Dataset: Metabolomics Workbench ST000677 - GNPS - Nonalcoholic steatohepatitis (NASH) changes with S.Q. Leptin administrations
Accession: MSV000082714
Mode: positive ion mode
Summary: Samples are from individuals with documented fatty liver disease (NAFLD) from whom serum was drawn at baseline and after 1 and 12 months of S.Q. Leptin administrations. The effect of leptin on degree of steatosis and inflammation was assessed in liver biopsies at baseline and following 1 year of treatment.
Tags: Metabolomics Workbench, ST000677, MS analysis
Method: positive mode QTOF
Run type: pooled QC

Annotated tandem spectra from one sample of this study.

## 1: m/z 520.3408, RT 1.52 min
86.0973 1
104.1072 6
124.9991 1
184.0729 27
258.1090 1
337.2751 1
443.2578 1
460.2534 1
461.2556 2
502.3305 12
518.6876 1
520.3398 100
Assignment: Main product ions: 502.3305 C26H49NO6P+, 184.0729 C5H15NO4P+, 124.9991 C2H6O4P+, 104.1072 C5H14NO+. lysophosphatidylcholine; LPC 18:2; C26H50NO7P; [M+H]+.

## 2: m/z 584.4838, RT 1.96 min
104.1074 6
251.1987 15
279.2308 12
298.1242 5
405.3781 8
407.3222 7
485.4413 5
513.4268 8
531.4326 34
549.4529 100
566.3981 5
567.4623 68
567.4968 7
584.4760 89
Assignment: No confident match or formula.

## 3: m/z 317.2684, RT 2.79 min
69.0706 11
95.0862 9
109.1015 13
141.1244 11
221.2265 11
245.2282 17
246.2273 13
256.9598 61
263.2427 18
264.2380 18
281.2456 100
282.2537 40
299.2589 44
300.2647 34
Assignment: Fragment formulas: 299.2589 C18H35O3+, 281.2456 C18H33O2+, 109.1015 C8H13+, 69.0706 C5H9+. Ion C18H37O4+, likely [M+H]+ of C18H36O4; structure open. Likely class: Fatty Acyls.
Chance of each structure for C18H36O4 [M+H]+: 9,10-Dihydroxystearic acid, CCCCCCCCC(O)C(O)CCCCCCCC(=O)O, p=0.25; 9,18-dihydroxyoctadecanoic acid, O=C(O)CCCCCCCC(O)CCCCCCCCCO, p=0.17; 10,18-dihydroxyoctadecanoic acid, O=C(O)CCCCCCCCC(O)CCCCCCCCO, p=0.06; 10,11-dihydroxy stearic acid, CCCCCCCC(O)C(O)CCCCCCCCC(=O)O, p=0.04; none of these, p=0.48

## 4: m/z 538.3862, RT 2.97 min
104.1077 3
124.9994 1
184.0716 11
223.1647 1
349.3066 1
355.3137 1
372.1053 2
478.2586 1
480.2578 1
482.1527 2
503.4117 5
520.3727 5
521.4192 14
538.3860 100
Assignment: Fragment formulas: 520.3727 C27H55NO6P+, 124.9994 C2H6O4P+, 104.1077 C5H14NO+. Lipid: LPC 19:0 (C27H56NO7P, [M+H]+).

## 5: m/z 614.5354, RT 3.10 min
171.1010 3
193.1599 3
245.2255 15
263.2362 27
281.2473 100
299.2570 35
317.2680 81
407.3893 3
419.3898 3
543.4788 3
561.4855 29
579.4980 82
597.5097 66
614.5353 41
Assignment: Fragment formulas: 579.4980 C36H67O5+, 281.2473 C18H33O2+. Ion C36H72NO6+, likely [M+NH4]+ of C36H68O6; structure open.

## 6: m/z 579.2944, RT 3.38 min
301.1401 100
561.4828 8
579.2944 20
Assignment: Ion formula C32H44NaO8+; adduct and structure open.

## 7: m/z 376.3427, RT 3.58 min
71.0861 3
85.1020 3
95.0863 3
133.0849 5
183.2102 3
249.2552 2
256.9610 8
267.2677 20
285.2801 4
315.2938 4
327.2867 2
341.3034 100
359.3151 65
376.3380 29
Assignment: Main product ions: 359.3151 C21H43O4+, 341.3034 C21H41O3+, 267.2677 C18H35O+. Ion C21H46NO4+, likely [M+NH4]+ of C21H42O4; structure open.

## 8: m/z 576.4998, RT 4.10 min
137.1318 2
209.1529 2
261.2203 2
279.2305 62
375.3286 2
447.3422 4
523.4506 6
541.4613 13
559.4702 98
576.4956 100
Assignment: Fragment formulas: 559.4702 C36H63O4+, 541.4613 C36H61O3+, 523.4506 C36H59O2+, 279.2305 C18H31O2+. Ion C36H66NO4+, likely [M+NH4]+ of C36H62O4; structure open.

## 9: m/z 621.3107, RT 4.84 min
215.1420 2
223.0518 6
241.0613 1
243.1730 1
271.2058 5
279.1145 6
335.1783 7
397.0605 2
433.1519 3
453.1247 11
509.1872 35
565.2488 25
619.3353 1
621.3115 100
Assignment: Fragment formulas: 565.2488 C29H43O7P2+, 509.1872 C25H35O7P2+, 279.1145 C15H20O3P+. Ion C33H51O7P2+, likely [M+H]+ of C33H50O7P2; structure open.
Chance of each structure for C33H50O7P2 [M+H]+: CC(C)(C)c1ccc(OP2OCC3(CO2)COP(=O)(Oc2ccc(C(C)(C)C)cc2C(C)(C)C)OC3)c(C(C)(C)C)c1, p=0.30; CC(C)(C)c1ccc(OP2(=O)OCC3(CO2)COP(=O)(c2ccc(C(C)(C)C)cc2C(C)(C)C)OC3)c(C(C)(C)C)c1 (in silico), p=0.04; none of these, p=0.66

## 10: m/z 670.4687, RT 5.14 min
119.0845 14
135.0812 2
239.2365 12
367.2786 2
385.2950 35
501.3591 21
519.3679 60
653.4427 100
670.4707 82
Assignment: Assigned ions: 653.4427 C40H61O7+, 519.3679 C31H51O6+, 385.2950 C22H41O5+. Ion formula probably C40H64NO7+.

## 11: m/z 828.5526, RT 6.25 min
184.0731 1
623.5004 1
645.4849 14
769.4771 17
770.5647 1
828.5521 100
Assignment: Ion C46H80NNaO8P+, likely [M+Na]+ of C46H80NO8P; structure open.

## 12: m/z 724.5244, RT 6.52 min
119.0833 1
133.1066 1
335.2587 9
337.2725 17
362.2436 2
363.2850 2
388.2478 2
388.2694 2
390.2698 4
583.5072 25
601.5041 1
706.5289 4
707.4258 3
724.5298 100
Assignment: Peaks explained: 583.5072 C39H67O3+, 388.2478 C23H34NO4+, 362.2436 C18H37NO4P+, 337.2725 C21H37O3+, 335.2587 C21H35O3+. Ion formula C41H75NO7P+; adduct and structure open.
